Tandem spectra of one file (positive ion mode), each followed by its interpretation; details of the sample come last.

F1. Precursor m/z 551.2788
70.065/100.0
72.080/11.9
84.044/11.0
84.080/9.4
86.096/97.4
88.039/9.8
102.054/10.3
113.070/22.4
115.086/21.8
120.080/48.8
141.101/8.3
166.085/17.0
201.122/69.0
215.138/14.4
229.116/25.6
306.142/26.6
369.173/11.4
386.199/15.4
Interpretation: C25H39N6O8+; most likely C25H38N6O8 as [M+H]+. No structure assigned. Class: Polypeptides. Confidence 0.97. Observed at 4.3 min.
Peak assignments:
- 386.199: C16H28N5O6+
- 369.173: C16H25N4O6+
- 306.142: C15H20N3O4+
- 229.116: C10H17N2O4+
- 215.138: C10H19N2O3+
- 201.122: C9H17N2O3+
- 166.085: C9H12NO2+
- 141.101: C7H13N2O+
- 120.080: C8H10N+
- 115.086: C5H11N2O+
- 113.070: C5H9N2O+
- 102.054: C4H8NO2+
- 88.039: C3H6NO2+
- 86.096: C5H12N+
- 84.080: C5H10N+
- 84.044: C4H6NO+
- 72.080: C4H10N+
- 70.065: C4H8N+

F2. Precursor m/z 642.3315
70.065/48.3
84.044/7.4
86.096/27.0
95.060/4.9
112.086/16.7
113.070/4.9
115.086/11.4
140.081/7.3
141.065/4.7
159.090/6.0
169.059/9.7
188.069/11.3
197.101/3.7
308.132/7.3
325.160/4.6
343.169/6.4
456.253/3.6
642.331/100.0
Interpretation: C30H44N9O7+; most likely C30H43N9O7 as [M+H]+. No structure assigned. Class: Polypeptides. Confidence 0.98. Observed at 4.3 min.
Peak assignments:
- 642.331: C30H44N9O7+ precursor
- 456.253: C19H34N7O6+
- 343.169: C13H23N6O5+
- 325.160: C13H21N6O4+
- 308.132: C13H18N5O4+
- 188.069: C11H10NO2+
- 169.059: C7H9N2O3+
- 159.090: C10H11N2+
- 141.065: C6H9N2O2+
- 140.081: C6H10N3O+
- 115.086: C5H11N2O+
- 113.070: C5H9N2O+
- 112.086: C5H10N3+
- 95.060: C5H7N2+
- 86.096: C5H12N+
- 84.044: C4H6NO+
- 70.065: C4H8N+

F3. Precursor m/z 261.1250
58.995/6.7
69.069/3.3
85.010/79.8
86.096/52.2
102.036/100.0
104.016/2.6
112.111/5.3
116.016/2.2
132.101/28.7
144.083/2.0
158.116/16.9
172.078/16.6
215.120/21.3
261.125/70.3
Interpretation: C11H21N2O3S+; most likely C11H20N2O3S as [M+H]+. No structure assigned. Class: Carboxylic acids and derivatives. Confidence 0.99. Observed at 4.3 min.
Peak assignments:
- 261.125: C11H21N2O3S+ precursor
- 215.120: C10H19N2OS+
- 172.078: C8H14NOS+
- 158.116: C8H16NO2+
- 132.101: C6H14NO2+
- 112.111: C7H14N+
- 102.036: C4H8NS+
- 86.096: C5H12N+
- 85.010: C4H5S+
- 58.995: C2H3S+

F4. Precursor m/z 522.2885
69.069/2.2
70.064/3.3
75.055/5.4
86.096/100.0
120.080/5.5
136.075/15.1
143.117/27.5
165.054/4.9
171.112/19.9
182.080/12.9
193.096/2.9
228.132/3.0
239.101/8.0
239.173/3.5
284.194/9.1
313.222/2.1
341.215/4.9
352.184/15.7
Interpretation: C25H40N5O7+; most likely C25H39N5O7 as [M+H]+. No structure assigned. Class: Polypeptides. Confidence 0.99. Observed at 4.3 min.
Peak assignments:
- 352.184: C17H26N3O5+
- 341.215: C16H29N4O4+
- 284.194: C14H26N3O3+
- 239.101: C11H15N2O4+
- 182.080: C9H12NO3+
- 171.112: C8H15N2O2+
- 165.054: C9H9O3+
- 143.117: C7H15N2O+
- 136.075: C8H10NO+
- 120.080: C8H10N+
- 86.096: C5H12N+
- 75.055: C2H7N2O+

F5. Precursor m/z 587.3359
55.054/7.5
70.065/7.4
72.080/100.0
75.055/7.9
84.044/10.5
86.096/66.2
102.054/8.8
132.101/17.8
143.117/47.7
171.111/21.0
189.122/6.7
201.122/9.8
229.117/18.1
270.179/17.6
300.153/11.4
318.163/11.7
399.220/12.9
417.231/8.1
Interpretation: C26H47N6O9+; most likely C26H46N6O9 as [M+H]+. No structure assigned. Class: Carboxylic acids and derivatives. Confidence 1.00. Observed at 4.3 min.
Peak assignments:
- 417.231: C18H33N4O7+
- 399.220: C18H31N4O6+
- 318.163: C13H24N3O6+
- 300.153: C13H22N3O5+
- 270.179: C13H24N3O3+
- 229.117: C10H17N2O4+
- 201.122: C9H17N2O3+
- 189.122: C8H17N2O3+
- 171.111: C8H15N2O2+
- 143.117: C7H15N2O+
- 132.101: C6H14NO2+
- 102.054: C4H8NO2+
- 86.096: C5H12N+
- 84.044: C4H6NO+
- 75.055: C2H7N2O+
- 72.080: C4H10N+
- 70.065: C4H8N+
- 55.054: C4H7+

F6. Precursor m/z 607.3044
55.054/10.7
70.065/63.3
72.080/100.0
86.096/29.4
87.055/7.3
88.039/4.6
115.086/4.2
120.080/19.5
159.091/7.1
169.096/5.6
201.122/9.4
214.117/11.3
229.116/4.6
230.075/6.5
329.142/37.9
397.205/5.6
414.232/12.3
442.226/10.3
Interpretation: C28H43N6O9+; most likely C28H42N6O9 as [M+H]+. No structure assigned. Confidence 0.99. Observed at 4.3 min.
Structure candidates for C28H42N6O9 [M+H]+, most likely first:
- 0.18 CCC(C)C(NC(=O)C(CC(=O)O)NC(=O)C(CC(N)=O)NC(=O)C(N)C(C)C)C(=O)NC(Cc1ccccc1)C(=O)O (in silico)
- 0.82 not listed
Peak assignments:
- 442.226: C19H32N5O7+
- 414.232: C18H32N5O6+
- 397.205: C18H29N4O6+
- 329.142: C13H21N4O6+
- 230.075: C8H12N3O5+
- 229.116: C10H17N2O4+
- 214.117: C9H16N3O3+
- 201.122: C9H17N2O3+
- 169.096: C8H13N2O2+
- 159.091: C10H11N2+
- 120.080: C8H10N+
- 115.086: C5H11N2O+
- 88.039: C3H6NO2+
- 87.055: C3H7N2O+
- 86.096: C5H12N+
- 72.080: C4H10N+
- 70.065: C4H8N+
- 55.054: C4H7+

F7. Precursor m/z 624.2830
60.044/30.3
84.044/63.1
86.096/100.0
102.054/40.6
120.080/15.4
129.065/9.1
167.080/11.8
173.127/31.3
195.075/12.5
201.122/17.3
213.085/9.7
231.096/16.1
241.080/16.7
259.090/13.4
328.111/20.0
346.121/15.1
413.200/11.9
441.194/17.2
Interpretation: C28H42N5O11+; most likely C28H41N5O11 as [M+H]+. No structure assigned. Class: Polypeptides. Confidence 1.00. Observed at 4.3 min.
Structure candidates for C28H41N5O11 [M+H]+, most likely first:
- 0.10 CC(C)CC(NC(=O)C(CO)NC(=O)C(CCC(=O)O)NC(=O)C(N)CCC(=O)O)C(=O)NC(Cc1ccccc1)C(=O)O (in silico)
- 0.90 not listed
Peak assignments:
- 441.194: C19H29N4O8+
- 346.121: C13H20N3O8+
- 259.090: C10H15N2O6+
- 241.080: C10H13N2O5+
- 231.096: C9H15N2O5+
- 213.085: C9H13N2O4+
- 201.122: C9H17N2O3+
- 195.075: C9H11N2O3+
- 173.127: C8H17N2O2+
- 167.080: C8H11N2O2+
- 129.065: C5H9N2O2+
- 120.080: C8H10N+
- 102.054: C4H8NO2+
- 86.096: C5H12N+
- 84.044: C4H6NO+
- 60.044: C2H6NO+

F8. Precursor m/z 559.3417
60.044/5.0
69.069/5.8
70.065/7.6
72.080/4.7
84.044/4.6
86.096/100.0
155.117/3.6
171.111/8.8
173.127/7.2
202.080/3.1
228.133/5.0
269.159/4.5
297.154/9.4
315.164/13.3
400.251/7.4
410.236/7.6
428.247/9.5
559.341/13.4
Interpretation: C25H47N6O8+; most likely C25H46N6O8 as [M+H]+. No structure assigned. Class: Carboxylic acids and derivatives. Confidence 0.98. Observed at 4.3 min.
Peak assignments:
- 559.341: C25H47N6O8+ precursor
- 428.247: C19H34N5O6+
- 410.236: C19H32N5O5+
- 400.251: C18H34N5O5+
- 315.164: C13H23N4O5+
- 269.159: C12H21N4O3+
- 228.133: C10H18N3O3+
- 173.127: C8H17N2O2+
- 171.111: C8H15N2O2+
- 86.096: C5H12N+
- 84.044: C4H6NO+
- 72.080: C4H10N+
- 70.065: C4H8N+
- 69.069: C5H9+
- 60.044: C2H6NO+

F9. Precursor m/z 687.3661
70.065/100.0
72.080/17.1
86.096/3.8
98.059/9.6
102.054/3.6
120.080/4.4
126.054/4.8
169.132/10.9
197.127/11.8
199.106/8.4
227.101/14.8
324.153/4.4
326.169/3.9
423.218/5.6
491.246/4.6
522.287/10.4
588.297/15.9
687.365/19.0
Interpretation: C34H51N6O9+; most likely C34H50N6O9 as [M+H]+. No structure assigned. Class: Polypeptides. Confidence 0.94. Observed at 4.3 min.
Structure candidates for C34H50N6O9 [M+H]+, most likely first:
- 0.11 CC(C)C(N)C(=O)N1CCCC1C(=O)N1CCCC1C(=O)NC(CCC(=O)O)C(=O)NC(C(=O)NC(Cc1ccccc1)C(=O)O)C(C)C (in silico)
- 0.89 not listed
Peak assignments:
- 687.365: C34H51N6O9+ precursor
- 588.297: C29H42N5O8+
- 522.287: C25H40N5O7+
- 491.246: C24H35N4O7+
- 324.153: C15H22N3O5+
- 227.101: C10H15N2O4+
- 199.106: C9H15N2O3+
- 197.127: C10H17N2O2+
- 169.132: C9H17N2O+
- 126.054: C6H8NO2+
- 120.080: C8H10N+
- 98.059: C5H8NO+
- 72.080: C4H10N+
- 70.065: C4H8N+

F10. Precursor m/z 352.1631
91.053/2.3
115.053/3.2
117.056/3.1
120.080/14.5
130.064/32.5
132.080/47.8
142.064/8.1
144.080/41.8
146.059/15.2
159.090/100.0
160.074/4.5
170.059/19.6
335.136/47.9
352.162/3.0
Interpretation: C20H21N3O3, seen as [M+H]+. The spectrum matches Trp-Phe, NC(Cc1c[nH]c2ccccc12)C(=O)NC(Cc1ccccc1)C(=O)O (MSI level 2). A positional isomer or stereoisomer could give the same spectrum. Observed at 4.3 min.
Peak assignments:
- 352.162: C20H22N3O3+ precursor
- 335.136: C20H19N2O3+
- 170.059: C11H8NO+
- 160.074: C10H10NO+
- 159.090: C10H11N2+ tryptophan immonium
- 146.059: C9H8NO+
- 144.080: C10H10N+
- 142.064: C10H8N+
- 132.080: C9H10N+
- 130.064: C9H8N+ indolylmethyl (quinolinium)
- 120.080: C8H10N+ phenylalanine immonium
- 91.053: C7H7+ benzyl/tropylium

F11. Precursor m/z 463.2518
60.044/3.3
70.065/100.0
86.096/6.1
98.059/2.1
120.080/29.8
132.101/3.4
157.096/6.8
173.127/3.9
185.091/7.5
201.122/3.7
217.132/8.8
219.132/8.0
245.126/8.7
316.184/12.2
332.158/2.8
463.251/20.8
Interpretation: C23H35N4O6+; most likely C23H34N4O6 as [M+H]+. No structure assigned. Class: Polypeptides. Confidence 1.00. Observed at 4.3 min.
Structure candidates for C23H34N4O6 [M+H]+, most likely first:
- 0.19 CC(C)CC(NC(=O)C(CO)NC(=O)C1CCCN1C(=O)C(N)Cc1ccccc1)C(=O)O (in silico)
- 0.04 CCC(C)C(NC(=O)C(CO)NC(=O)C1CCCN1C(=O)C(N)Cc1ccccc1)C(=O)O (in silico)
- 0.77 not listed
Peak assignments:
- 463.251: C23H35N4O6+ precursor
- 316.184: C14H26N3O5+
- 245.126: C14H17N2O2+
- 219.132: C9H19N2O4+
- 217.132: C13H17N2O+
- 185.091: C8H13N2O3+
- 157.096: C7H13N2O2+
- 120.080: C8H10N+
- 86.096: C5H12N+
- 70.065: C4H8N+

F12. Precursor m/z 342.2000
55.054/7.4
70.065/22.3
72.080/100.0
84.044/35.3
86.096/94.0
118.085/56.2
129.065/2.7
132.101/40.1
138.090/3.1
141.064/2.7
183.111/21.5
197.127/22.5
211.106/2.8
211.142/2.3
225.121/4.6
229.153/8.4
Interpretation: Composition C16H28N3O5+; not identified further. Confidence 1.00. Observed at 4.4 min.
Structure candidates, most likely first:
- 0.11 Glu-Ile-Val, CCC(C)C(NC(=O)C(N)CCC(=O)O)C(=O)NC(C(=O)O)C(C)C as [M+H-H2O]+
- 0.09 CCC(C)C(NC(=O)C1CCC(=O)N1)C(=O)NC(C(=O)O)C(C)C as [M+H]+ (in silico)
- 0.80 not listed
Peak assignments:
- 229.153: C11H21N2O3+
- 225.121: C11H17N2O3+
- 197.127: C10H17N2O2+
- 183.111: C9H15N2O2+
- 132.101: C6H14NO2+
- 118.085: C5H12NO2+
- 86.096: C5H12N+
- 84.044: C4H6NO+
- 72.080: C4H10N+
- 70.065: C4H8N+
- 55.054: C4H7+

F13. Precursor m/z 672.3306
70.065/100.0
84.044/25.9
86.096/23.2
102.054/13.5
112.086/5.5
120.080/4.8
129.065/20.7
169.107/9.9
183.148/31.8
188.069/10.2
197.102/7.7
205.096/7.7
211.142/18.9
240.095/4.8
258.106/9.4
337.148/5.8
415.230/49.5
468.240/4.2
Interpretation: C32H46N7O9+; most likely C32H45N7O9 as [M+H]+. No structure assigned. Class: Polypeptides. Confidence 0.93. Observed at 4.4 min.
Peak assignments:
- 258.106: C10H16N3O5+
- 211.142: C11H19N2O2+
- 205.096: C11H13N2O2+
- 197.102: C8H13N4O2+
- 188.069: C11H10NO2+
- 183.148: C10H19N2O+
- 169.107: C7H13N4O+
- 129.065: C5H9N2O2+
- 120.080: C8H10N+
- 112.086: C5H10N3+
- 102.054: C4H8NO2+
- 86.096: C5H12N+
- 84.044: C4H6NO+
- 70.065: C4H8N+

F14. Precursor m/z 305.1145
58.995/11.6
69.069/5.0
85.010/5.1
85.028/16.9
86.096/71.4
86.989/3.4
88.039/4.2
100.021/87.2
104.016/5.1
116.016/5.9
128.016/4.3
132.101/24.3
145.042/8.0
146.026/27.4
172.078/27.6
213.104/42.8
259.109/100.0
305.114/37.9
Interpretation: C12H21N2O5S+; most likely C12H20N2O5S as [M+H]+. No structure assigned. Confidence 1.00. Observed at 4.4 min.
Structure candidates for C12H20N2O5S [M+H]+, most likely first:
- 0.05 CCC(C)C(NC(=O)C1CSCC(C(=O)O)N1)C(=O)O (in silico)
- 0.04 CCC(C)C(NC(=O)C1CSC(C)(C(=O)O)N1)C(=O)O (in silico)
- 0.03 CCC(C)C(NC(=O)C1(C)NC(C(=O)O)CS1)C(=O)O (in silico)
- 0.88 not listed
Peak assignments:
- 305.114: C12H21N2O5S+ precursor
- 259.109: C11H19N2O3S+
- 213.104: C10H17N2OS+
- 172.078: C8H14NOS+
- 146.026: C5H8NO2S+
- 145.042: C5H9N2OS+
- 132.101: C6H14NO2+
- 128.016: C5H6NOS+
- 116.016: C4H6NOS+
- 104.016: C3H6NOS+
- 100.021: C4H6NS+
- 88.039: C3H6NO2+
- 86.096: C5H12N+
- 85.028: C4H5O2+
- 85.010: C4H5S+
- 69.069: C5H9+
- 58.995: C2H3S+

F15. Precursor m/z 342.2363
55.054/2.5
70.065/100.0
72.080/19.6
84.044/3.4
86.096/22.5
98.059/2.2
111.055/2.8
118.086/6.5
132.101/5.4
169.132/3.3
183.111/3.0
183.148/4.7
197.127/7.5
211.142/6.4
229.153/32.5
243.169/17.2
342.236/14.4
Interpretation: Formula C17H31N3O4, ion [M+H]+. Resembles diprotin A (CCC(C)C(N)C(=O)N1CCCC1C(=O)NC(C(=O)O)C(C)CC) but not peak for peak; possibly an isomer. Class: Carboxylic acids and derivatives. Observed at 4.4 min.
Peak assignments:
- 342.236: C17H32N3O4+ precursor
- 229.153: C11H21N2O3+
- 211.142: C11H19N2O2+
- 183.148: C10H19N2O+
- 132.101: C6H14NO2+
- 98.059: C5H8NO+
- 86.096: C5H12N+
- 70.065: C4H8N+

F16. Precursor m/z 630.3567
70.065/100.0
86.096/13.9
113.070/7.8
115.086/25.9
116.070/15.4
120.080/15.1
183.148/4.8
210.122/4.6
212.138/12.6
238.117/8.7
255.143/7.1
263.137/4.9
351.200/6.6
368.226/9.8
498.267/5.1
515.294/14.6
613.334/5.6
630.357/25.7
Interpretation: C31H48N7O7+; most likely C31H47N7O7 as [M+H]+. No structure assigned. Confidence 0.98. Observed at 4.4 min.
Peak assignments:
- 630.357: C31H48N7O7+ precursor
- 498.267: C26H36N5O5+
- 368.226: C17H30N5O4+
- 351.200: C17H27N4O4+
- 263.137: C14H19N2O3+
- 238.117: C11H16N3O3+
- 212.138: C10H18N3O2+
- 210.122: C10H16N3O2+
- 183.148: C10H19N2O+
- 120.080: C8H10N+
- 116.070: C5H10NO2+
- 115.086: C5H11N2O+
- 113.070: C5H9N2O+
- 86.096: C5H12N+
- 70.065: C4H8N+

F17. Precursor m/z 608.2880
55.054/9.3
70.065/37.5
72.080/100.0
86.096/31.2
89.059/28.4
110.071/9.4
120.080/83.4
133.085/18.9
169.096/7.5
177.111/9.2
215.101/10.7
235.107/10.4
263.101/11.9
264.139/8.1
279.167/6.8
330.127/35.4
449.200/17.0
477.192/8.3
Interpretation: C28H42N5O10+; most likely C28H41N5O10 as [M+H]+. No structure assigned. Class: Carboxylic acids and derivatives. Confidence 1.00. Observed at 4.4 min.
Structure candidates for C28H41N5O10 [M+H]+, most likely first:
- 0.05 CC(C)CC(NC(=O)C(Cc1ccccc1)NC(=O)C(CC(=O)O)NC(=O)C(CC(=O)O)NC(=O)C(N)C(C)C)C(=O)O (in silico)
- 0.05 CCC(C)C(NC(=O)C(Cc1ccccc1)NC(=O)C(CC(=O)O)NC(=O)C(CC(=O)O)NC(=O)C(N)C(C)C)C(=O)O (in silico)
- 0.90 not listed
Peak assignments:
- 477.192: C22H29N4O8+
- 449.200: C21H29N4O7+
- 279.167: C15H23N2O3+
- 263.101: C13H15N2O4+
- 235.107: C12H15N2O3+
- 215.101: C9H15N2O4+
- 177.111: C8H17O4+
- 169.096: C8H13N2O2+
- 133.085: C6H13O3+
- 120.080: C8H10N+
- 110.071: C5H8N3+
- 89.059: C4H9O2+
- 86.096: C5H12N+
- 72.080: C4H10N+
- 70.065: C4H8N+
- 55.054: C4H7+

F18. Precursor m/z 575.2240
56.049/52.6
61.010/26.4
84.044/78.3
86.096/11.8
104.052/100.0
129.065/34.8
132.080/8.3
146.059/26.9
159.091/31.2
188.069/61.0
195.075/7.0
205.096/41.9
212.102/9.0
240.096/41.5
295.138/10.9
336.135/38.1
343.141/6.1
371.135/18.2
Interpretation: C26H35N6O7S+; most likely C26H34N6O7S as [M+H]+. No structure assigned. Confidence 1.00. Observed at 4.4 min.
Structure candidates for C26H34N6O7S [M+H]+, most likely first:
- 0.23 CSCCC(NC(=O)C(CCC(N)=O)NC(=O)C1CCC(=O)N1)C(=O)NC(Cc1c[nH]c2ccccc12)C(=O)O (in silico)
- 0.77 not listed
Peak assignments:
- 295.138: C13H19N4O4+
- 240.096: C10H14N3O4+
- 212.102: C9H14N3O3+
- 205.096: C11H13N2O2+
- 195.075: C9H11N2O3+
- 188.069: C11H10NO2+
- 159.091: C10H11N2+
- 146.059: C9H8NO+
- 132.080: C9H10N+
- 129.065: C5H9N2O2+
- 104.052: C4H10NS+
- 86.096: C5H12N+
- 84.044: C4H6NO+
- 61.010: C2H5S+
- 56.049: C3H6N+

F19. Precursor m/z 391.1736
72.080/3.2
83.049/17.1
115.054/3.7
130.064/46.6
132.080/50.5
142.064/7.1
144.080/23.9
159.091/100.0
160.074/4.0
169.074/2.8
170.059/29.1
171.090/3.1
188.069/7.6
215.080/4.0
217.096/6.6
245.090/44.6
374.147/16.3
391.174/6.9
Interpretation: H-trp-trp-oh, C22H22N4O3, [M+H]+, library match (level 2). SMILES NC(Cc1c[nH]c2ccccc12)C(=O)NC(Cc1c[nH]c2ccccc12)C(=O)O. Class: Carboxylic acids and derivatives. Observed at 4.4 min.
Peak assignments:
- 391.174: C22H23N4O3+ precursor
- 374.147: C22H20N3O3+
- 245.090: C13H13N2O3+
- 217.096: C12H13N2O2+
- 215.080: C12H11N2O2+
- 188.069: C11H10NO2+
- 171.090: C11H11N2+
- 170.059: C11H8NO+
- 169.074: C11H9N2+
- 159.091: C10H11N2+ tryptophan immonium
- 144.080: C10H10N+
- 142.064: C10H8N+
- 132.080: C9H10N+
- 130.064: C9H8N+ indolylmethyl (quinolinium)
- 115.054: C9H7+

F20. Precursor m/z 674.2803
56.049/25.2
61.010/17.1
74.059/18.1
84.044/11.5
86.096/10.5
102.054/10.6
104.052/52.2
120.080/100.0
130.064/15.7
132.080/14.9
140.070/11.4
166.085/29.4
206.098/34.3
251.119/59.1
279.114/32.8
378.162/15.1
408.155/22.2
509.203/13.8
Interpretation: C32H44N5O9S+; most likely C32H43N5O9S as [M+H]+. No structure assigned. Class: Carboxylic acids and derivatives. Confidence 0.98. Observed at 4.4 min.
Structure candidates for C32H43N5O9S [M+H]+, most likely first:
- 0.21 CSCCC(N)C(=O)NC(Cc1ccccc1)C(=O)NC(CCC(=O)O)C(=O)NC(C(=O)NC(Cc1ccccc1)C(=O)O)C(C)O (in silico)
- 0.79 not listed
Peak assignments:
- 408.155: C19H26N3O5S+
- 251.119: C13H19N2OS+
- 206.098: C12H16NS+
- 166.085: C9H12NO2+
- 140.070: C7H10NO2+
- 132.080: C9H10N+
- 130.064: C9H8N+
- 120.080: C8H10N+
- 104.052: C4H10NS+
- 102.054: C4H8NO2+
- 86.096: C5H12N+
- 84.044: C4H6NO+
- 74.059: C3H8NO+
- 61.010: C2H5S+
- 56.049: C3H6N+

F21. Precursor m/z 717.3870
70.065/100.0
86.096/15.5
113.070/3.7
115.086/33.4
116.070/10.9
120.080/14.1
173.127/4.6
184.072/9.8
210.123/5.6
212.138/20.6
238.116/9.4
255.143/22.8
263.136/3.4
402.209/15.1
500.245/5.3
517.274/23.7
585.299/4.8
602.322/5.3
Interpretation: C34H53N8O9+; most likely C34H52N8O9 as [M+H]+. No structure assigned. Class: Polypeptides. Confidence 0.99. Observed at 4.4 min.
Peak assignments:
- 602.322: C29H44N7O7+
- 238.116: C11H16N3O3+
- 212.138: C10H18N3O2+
- 210.123: C10H16N3O2+
- 173.127: C8H17N2O2+
- 120.080: C8H10N+
- 116.070: C5H10NO2+
- 115.086: C5H11N2O+
- 86.096: C5H12N+
- 70.065: C4H8N+

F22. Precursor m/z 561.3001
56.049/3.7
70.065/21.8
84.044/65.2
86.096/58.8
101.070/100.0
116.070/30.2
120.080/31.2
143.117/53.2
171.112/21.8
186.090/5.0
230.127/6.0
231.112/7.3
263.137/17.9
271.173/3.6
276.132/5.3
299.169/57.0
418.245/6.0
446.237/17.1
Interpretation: C27H41N6O7+; most likely C27H40N6O7 as [M+H]+. No structure assigned. Confidence 0.94. Observed at 4.4 min.
Structure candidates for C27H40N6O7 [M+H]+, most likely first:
- 0.15 CC(C)CC(NC(=O)CN)C(=O)NC(CCC(N)=O)C(=O)NC(Cc1ccccc1)C(=O)N1CCCC1C(=O)O (in silico)
- 0.06 CCC(C)C(NC(=O)CN)C(=O)NC(CCC(N)=O)C(=O)NC(Cc1ccccc1)C(=O)N1CCCC1C(=O)O (in silico)
- 0.79 not listed
Peak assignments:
- 446.237: C22H32N5O5+
- 418.245: C26H32N3O2+
- 299.169: C13H23N4O4+
- 276.132: C14H18N3O3+
- 263.137: C14H19N2O3+
- 231.112: C13H15N2O2+
- 230.127: C13H16N3O+
- 186.090: C12H12NO+
- 171.112: C8H15N2O2+
- 143.117: C7H15N2O+
- 120.080: C8H10N+
- 116.070: C5H10NO2+
- 101.070: C4H9N2O+
- 86.096: C5H12N+
- 84.044: C4H6NO+
- 70.065: C4H8N+

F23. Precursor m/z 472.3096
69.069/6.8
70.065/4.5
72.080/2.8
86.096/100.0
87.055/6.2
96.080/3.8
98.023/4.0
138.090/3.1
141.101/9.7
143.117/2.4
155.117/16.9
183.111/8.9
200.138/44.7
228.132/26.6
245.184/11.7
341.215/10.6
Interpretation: C22H42N5O6+; most likely C22H41N5O6 as [M+H]+. No structure assigned. Confidence 0.99. Observed at 4.5 min.
Peak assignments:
- 341.215: C16H29N4O4+
- 245.184: C12H25N2O3+
- 228.132: C10H18N3O3+
- 200.138: C9H18N3O2+
- 183.111: C9H15N2O2+
- 155.117: C8H15N2O+
- 141.101: C7H13N2O+
- 87.055: C3H7N2O+
- 86.096: C5H12N+
- 70.065: C4H8N+
- 69.069: C5H9+

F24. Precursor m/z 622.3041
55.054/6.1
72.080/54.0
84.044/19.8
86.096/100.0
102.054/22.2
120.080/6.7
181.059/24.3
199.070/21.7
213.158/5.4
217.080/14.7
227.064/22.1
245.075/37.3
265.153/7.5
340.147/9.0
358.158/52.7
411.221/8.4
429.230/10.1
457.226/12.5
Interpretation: C29H44N5O10+; most likely C29H43N5O10 as [M+H]+. No structure assigned. Confidence 1.00. Observed at 4.5 min.
Structure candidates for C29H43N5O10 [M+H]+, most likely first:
- 0.15 CC(C)CC(NC(=O)C(CC(=O)O)NC(=O)C(N)CCC(=O)O)C(=O)NC(C(=O)NC(Cc1ccccc1)C(=O)O)C(C)C (in silico)
- 0.06 CCC(C)C(NC(=O)C(CC(=O)O)NC(=O)C(N)CCC(=O)O)C(=O)NC(C(=O)NC(Cc1ccccc1)C(=O)O)C(C)C (in silico)
- 0.79 not listed
Peak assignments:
- 457.226: C20H33N4O8+
- 429.230: C19H33N4O7+
- 358.158: C15H24N3O7+
- 340.147: C15H22N3O6+
- 265.153: C14H21N2O3+
- 245.075: C9H13N2O6+
- 227.064: C9H11N2O5+
- 217.080: C8H13N2O5+
- 213.158: C11H21N2O2+
- 199.070: C8H11N2O4+
- 181.059: C8H9N2O3+
- 120.080: C8H10N+
- 102.054: C4H8NO2+
- 86.096: C5H12N+
- 84.044: C4H6NO+
- 72.080: C4H10N+
- 55.054: C4H7+

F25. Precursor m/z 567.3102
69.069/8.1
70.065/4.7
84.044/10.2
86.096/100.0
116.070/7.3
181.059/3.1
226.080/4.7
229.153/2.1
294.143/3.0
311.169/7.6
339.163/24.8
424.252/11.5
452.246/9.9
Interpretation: C26H43N6O8+; most likely C26H42N6O8 as [M+H]+. No structure assigned. Class: Polypeptides. Confidence 0.95. Observed at 4.5 min.
Structure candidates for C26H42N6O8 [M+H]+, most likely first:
- 0.14 CCC(C)C(NC(=O)C(CC(N)=O)NC(=O)C1CCC(=O)N1)C(=O)NC(C(=O)N1CCCC1C(=O)O)C(C)CC (in silico)
- 0.86 not listed
Peak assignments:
- 452.246: C21H34N5O6+
- 424.252: C20H34N5O5+
- 339.163: C15H23N4O5+
- 226.080: C9H12N3O4+
- 116.070: C5H10NO2+
- 86.096: C5H12N+
- 84.044: C4H6NO+
- 70.065: C4H8N+
- 69.069: C5H9+

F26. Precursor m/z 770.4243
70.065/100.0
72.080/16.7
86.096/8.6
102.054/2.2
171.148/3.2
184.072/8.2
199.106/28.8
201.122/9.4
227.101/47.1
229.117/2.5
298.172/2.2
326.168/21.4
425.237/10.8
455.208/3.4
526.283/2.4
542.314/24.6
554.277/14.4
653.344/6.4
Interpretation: C35H60N7O12+; most likely C35H59N7O12 as [M+H]+. No structure assigned. Confidence 0.95. Observed at 4.5 min.
Peak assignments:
- 653.344: C30H49N6O10+
- 554.277: C25H40N5O9+
- 227.101: C10H15N2O4+
- 201.122: C9H17N2O3+
- 199.106: C9H15N2O3+
- 86.096: C5H12N+
- 72.080: C4H10N+
- 70.065: C4H8N+

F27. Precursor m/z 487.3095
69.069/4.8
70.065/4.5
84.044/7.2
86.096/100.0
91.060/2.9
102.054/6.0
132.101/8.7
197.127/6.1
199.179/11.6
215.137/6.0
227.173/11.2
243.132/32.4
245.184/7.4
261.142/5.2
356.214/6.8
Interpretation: C23H43N4O7+; most likely C23H42N4O7 as [M+H]+. No structure assigned. Confidence 0.94. Observed at 4.5 min.
Structure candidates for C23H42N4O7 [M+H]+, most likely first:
- 0.06 CCC(C)C(N)C(=O)NC(CCC(=O)O)C(=O)NC(C(=O)NC(CC(C)C)C(=O)O)C(C)CC (in silico)
- 0.05 CCC(C)C(N)C(=O)NC(CCC(=O)O)C(=O)NC(C(=O)NC(C(=O)O)C(C)CC)C(C)CC (in silico)
- 0.89 not listed
Peak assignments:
- 356.214: C17H30N3O5+
- 261.142: C11H21N2O5+
- 245.184: C12H25N2O3+
- 243.132: C11H19N2O4+
- 227.173: C12H23N2O2+
- 215.137: C10H19N2O3+
- 199.179: C11H23N2O+
- 197.127: C10H17N2O2+
- 132.101: C6H14NO2+
- 102.054: C4H8NO2+
- 86.096: C5H12N+
- 84.044: C4H6NO+
- 70.065: C4H8N+
- 69.069: C5H9+

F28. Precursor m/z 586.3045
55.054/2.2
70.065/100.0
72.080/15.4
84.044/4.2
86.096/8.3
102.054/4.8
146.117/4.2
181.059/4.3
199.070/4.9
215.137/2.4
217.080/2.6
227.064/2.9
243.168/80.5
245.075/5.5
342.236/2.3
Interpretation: Composition C26H44N5O10+; not identified further. Class: Polypeptides. Confidence 0.98. Observed at 4.5 min.
Peak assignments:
- 245.075: C9H13N2O6+
- 243.168: C12H23N2O3+
- 199.070: C8H11N2O4+
- 181.059: C8H9N2O3+
- 146.117: C7H16NO2+
- 102.054: C4H8NO2+
- 86.096: C5H12N+
- 84.044: C4H6NO+
- 72.080: C4H10N+
- 70.065: C4H8N+

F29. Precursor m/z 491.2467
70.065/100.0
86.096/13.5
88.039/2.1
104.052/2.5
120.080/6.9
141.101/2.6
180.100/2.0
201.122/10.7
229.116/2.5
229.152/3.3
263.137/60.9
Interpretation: Composition C24H35N4O7+; not identified further. Confidence 1.00. Observed at 4.5 min.
Peak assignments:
- 263.137: C14H19N2O3+
- 201.122: C9H17N2O3+
- 120.080: C8H10N+
- 86.096: C5H12N+
- 70.065: C4H8N+

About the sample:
Source: Homo sapiens
MS platform: Q Exactive
Clinical group: cystic fibrosis
Treatment: before Trikafta
Title: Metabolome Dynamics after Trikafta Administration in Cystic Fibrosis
Keywords: Cystic fibrosis, TRIKAFTA
MassIVE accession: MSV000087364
